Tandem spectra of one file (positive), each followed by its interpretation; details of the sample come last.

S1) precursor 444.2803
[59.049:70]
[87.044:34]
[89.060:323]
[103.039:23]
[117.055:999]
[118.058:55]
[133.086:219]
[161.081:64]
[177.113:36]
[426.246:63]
C19H42NO10+; most likely C19H38O10 as [M+NH4]+. No structure assigned. Likely class: Carboxylic acids and derivatives. Confidence 0.94. Retention time: 6.4 min.
Chance of each structure for C19H38O10 [M+NH4]+: 30% CCOC(=O)CCOCCOCCOCCOCCOCCOCCOCCO; 22% CCOCCOCCOCCOCCOCCOCCOCCOCC(=O)OC; 48% something else
Peak assignments: 59.049 C3H7O+; 89.060 C4H9O2+; 117.055 C5H9O3+; 133.086 C6H13O3+; 161.081 C7H13O4+

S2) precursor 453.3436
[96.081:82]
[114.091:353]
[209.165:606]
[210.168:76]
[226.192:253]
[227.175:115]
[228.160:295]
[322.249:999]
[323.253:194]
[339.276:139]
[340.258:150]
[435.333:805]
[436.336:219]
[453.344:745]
Ion formula C24H45N4O4+; adduct and structure open. Confidence 0.98. Retention time: 6.3 min.
Peak assignments: 96.081 C6H10N+; 114.091 C6H12NO+; 209.165 C12H21N2O+; 226.192 C12H24N3O+; 227.175 C12H23N2O2+; 228.160 C12H22NO3+; 322.249 C18H32N3O2+ loss of C6H13NO2; 339.276 C18H35N4O2+ loss of C6H10O2; 435.333 C24H43N4O3+ loss of H2O; 453.344 precursor

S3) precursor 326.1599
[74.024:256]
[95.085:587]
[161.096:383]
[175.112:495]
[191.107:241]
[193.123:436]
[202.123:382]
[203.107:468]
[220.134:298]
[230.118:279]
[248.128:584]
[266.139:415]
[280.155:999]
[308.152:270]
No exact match. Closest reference: 3-Pyrrolidineacetic acid, 2-carboxy-4-[(1Z,3E,5R)-5-carboxy-1-methyl-1,3-hexadien-1-yl]-, (2S,3S,4S)-, CC(=CC=CC(C)C(=O)O)C1CNC(C(=O)O)C1CC(=O)O ([M+H]+ 312.1442), shifted by +14.0157 (+CH2). Ion C16H24NO6+, neutral C16H23NO6. The scaffold is a hypothesis. Retention time: 6.1 min.
Peak assignments: 95.085 C7H11+; 161.096 C11H13O+ loss of C5H11NO5; 175.112 C12H15O+ loss of C4H9NO5; 191.107 C12H15O2+ loss of C4H9NO4; 193.123 C12H17O2+ loss of C4H7NO4; 202.123 C13H16NO+ loss of C3H8O5; 203.107 C13H15O2+ loss of C3H9NO4; 220.134 C13H18NO2+ loss of C3H6O4; 230.118 C14H16NO2+ loss of C2H8O4; 248.128 C14H18NO3+ loss of C2H6O3; 266.139 C14H20NO4+ loss of C2H4O2; 280.155 C15H22NO4+ loss of CH2O2

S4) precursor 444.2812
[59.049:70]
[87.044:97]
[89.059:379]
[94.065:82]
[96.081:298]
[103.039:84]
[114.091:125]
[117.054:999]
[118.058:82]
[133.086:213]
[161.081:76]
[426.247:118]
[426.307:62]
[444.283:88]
Ion formula C19H42NO10+; adduct and structure open. Likely class: Carboxylic acids and derivatives. Confidence 0.99. Retention time: 6.1 min.
Peak assignments: 59.049 C3H7O+; 87.044 C4H7O2+; 89.059 C4H9O2+; 103.039 C4H7O3+; 117.054 C5H9O3+; 133.086 C6H13O3+; 161.081 C7H13O4+; 444.283 precursor

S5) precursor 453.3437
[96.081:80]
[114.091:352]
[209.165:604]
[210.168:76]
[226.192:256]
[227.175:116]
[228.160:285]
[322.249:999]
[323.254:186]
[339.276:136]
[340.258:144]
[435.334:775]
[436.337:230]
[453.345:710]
Ion formula C24H45N4O4+; adduct and structure open. Confidence 0.98. Retention time: 6.2 min.
Peak assignments: 96.081 C6H10N+; 114.091 C6H12NO+; 209.165 C12H21N2O+; 226.192 C12H24N3O+; 227.175 C12H23N2O2+; 228.160 C12H22NO3+; 322.249 C18H32N3O2+ loss of C6H13NO2; 339.276 C18H35N4O2+ loss of C6H10O2; 435.334 C24H43N4O3+ loss of H2O; 453.345 precursor

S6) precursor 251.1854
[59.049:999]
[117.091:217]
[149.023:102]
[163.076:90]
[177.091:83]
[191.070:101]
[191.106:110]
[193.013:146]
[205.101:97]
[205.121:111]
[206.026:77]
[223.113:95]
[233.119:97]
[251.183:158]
C12H27O5+; most likely C12H26O5 as [M+H]+. No structure assigned. Likely class: Organooxygen compounds. Confidence 0.95. Retention time: 6.3 min.
Chance of each structure for C12H26O5 [M+H]+: 48% Tetrapropylene glycol, CC(O)COC(C)COC(C)COC(C)CO; 5% CC(O)COC(C)COCC(C)OCC(C)O; 47% something else
Peak assignments: 59.049 C3H7O+ loss of C9H20O4; 117.091 C6H13O2+ loss of C6H14O3; 251.183 precursor

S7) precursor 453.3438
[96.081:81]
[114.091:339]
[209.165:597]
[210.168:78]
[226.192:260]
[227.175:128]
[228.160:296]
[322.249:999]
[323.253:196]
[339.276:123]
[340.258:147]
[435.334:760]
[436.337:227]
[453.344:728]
Ion formula C24H45N4O4+; adduct and structure open. Confidence 0.98. Retention time: 6.3 min.
Peak assignments: 96.081 C6H10N+; 114.091 C6H12NO+; 209.165 C12H21N2O+; 226.192 C12H24N3O+; 227.175 C12H23N2O2+; 228.160 C12H22NO3+; 322.249 C18H32N3O2+ loss of C6H13NO2; 339.276 C18H35N4O2+ loss of C6H10O2; 435.334 C24H43N4O3+ loss of H2O; 453.344 precursor

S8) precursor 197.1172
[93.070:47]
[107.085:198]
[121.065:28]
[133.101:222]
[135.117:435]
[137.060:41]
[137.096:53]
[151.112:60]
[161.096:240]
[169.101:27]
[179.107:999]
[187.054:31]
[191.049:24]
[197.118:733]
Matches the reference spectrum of Loliolide. Formula C11H16O3, ion [M+H]+, structure CC1(C)CC(O)CC2(C)OC(=O)C=C12. (Organoheterocyclic compounds / Benzofurans). Retention time: 6.2 min.
Peak assignments: 93.070 C7H9+ loss of C4H8O3; 107.085 C8H11+ loss of C3H6O3; 121.065 C8H9O+ loss of C3H8O2; 133.101 C10H13+ loss of CH2O2 + H2O; 135.117 C10H15+ loss of CH2O3; 137.060 C8H9O2+ loss of C3H8O; 137.096 C9H13O+ loss of C2H4O2; 151.112 C10H15O+ loss of CH2O2; 161.096 C11H13O+ loss of 2 H2O; 179.107 C11H15O2+ loss of H2O; 197.118 precursor

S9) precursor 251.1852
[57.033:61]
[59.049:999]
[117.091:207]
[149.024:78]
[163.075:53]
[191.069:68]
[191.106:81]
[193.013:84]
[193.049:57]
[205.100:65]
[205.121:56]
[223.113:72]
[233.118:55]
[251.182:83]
C12H27O5+; most likely C12H26O5 as [M+H]+. No structure assigned. Likely class: Organooxygen compounds. Confidence 0.97. Retention time: 6.4 min.
Chance of each structure for C12H26O5 [M+H]+: 50% Tetrapropylene glycol, CC(O)COC(C)COC(C)COC(C)CO; 4% CC(O)COC(C)COCC(C)OCC(C)O; 46% something else
Peak assignments: 57.033 C3H5O+ loss of C9H22O4; 59.049 C3H7O+ loss of C9H20O4; 117.091 C6H13O2+ loss of C6H14O3

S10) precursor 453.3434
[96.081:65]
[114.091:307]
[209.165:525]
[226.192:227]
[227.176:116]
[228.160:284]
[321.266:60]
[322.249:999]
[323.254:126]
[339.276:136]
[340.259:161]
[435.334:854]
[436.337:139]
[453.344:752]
Ion formula C24H45N4O4+; adduct and structure open. Likely class: Lactams. Confidence 0.98. Retention time: 6.0 min.
Peak assignments: 96.081 C6H10N+; 114.091 C6H12NO+; 209.165 C12H21N2O+; 226.192 C12H24N3O+; 227.176 C12H23N2O2+; 228.160 C12H22NO3+; 321.266 C18H33N4O+ loss of C6H12O3; 322.249 C18H32N3O2+ loss of C6H13NO2; 339.276 C18H35N4O2+ loss of C6H10O2; 340.259 C18H34N3O3+ loss of C6H11NO; 435.334 C24H43N4O3+ loss of H2O; 453.344 precursor

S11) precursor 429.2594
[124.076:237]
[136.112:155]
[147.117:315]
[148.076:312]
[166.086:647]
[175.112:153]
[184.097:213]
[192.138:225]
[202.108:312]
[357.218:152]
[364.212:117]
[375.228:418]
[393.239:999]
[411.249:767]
C21H37N2O7+; most likely C21H36N2O7 as [M+H]+. No structure assigned. Confidence 0.96. Retention time: 5.9 min.
Peak assignments: 124.076 C7H10NO+; 136.112 C9H14N+; 147.117 C11H15+; 148.076 C9H10NO+; 166.086 C9H12NO2+; 175.112 C12H15O+; 184.097 C9H14NO3+; 192.138 C12H18NO+; 202.108 C9H16NO4+; 357.218 C21H29N2O3+ loss of H8O4; 364.212 C20H30NO5+ loss of CH7NO2; 375.228 C21H31N2O4+ loss of 3 H2O; 393.239 C21H33N2O5+ loss of 2 H2O; 411.249 C21H35N2O6+ loss of H2O

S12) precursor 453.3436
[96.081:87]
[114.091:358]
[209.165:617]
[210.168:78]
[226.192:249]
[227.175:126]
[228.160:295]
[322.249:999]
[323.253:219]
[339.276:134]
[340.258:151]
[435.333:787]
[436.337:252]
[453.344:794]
Ion formula C24H45N4O4+; adduct and structure open. Confidence 0.98. Retention time: 6.2 min.
Peak assignments: 96.081 C6H10N+; 114.091 C6H12NO+; 209.165 C12H21N2O+; 226.192 C12H24N3O+; 227.175 C12H23N2O2+; 228.160 C12H22NO3+; 322.249 C18H32N3O2+ loss of C6H13NO2; 339.276 C18H35N4O2+ loss of C6H10O2; 435.333 C24H43N4O3+ loss of H2O; 453.344 precursor

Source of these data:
Source given for the study: environmental samples
Mass spectrometer: Q Exactive
Preparation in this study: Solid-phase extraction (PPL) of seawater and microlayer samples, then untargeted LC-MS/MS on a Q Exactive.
Material: total organic matter
Extract: solid-phase extraction (PPL)
Setting: seaspray mesocosm
Title: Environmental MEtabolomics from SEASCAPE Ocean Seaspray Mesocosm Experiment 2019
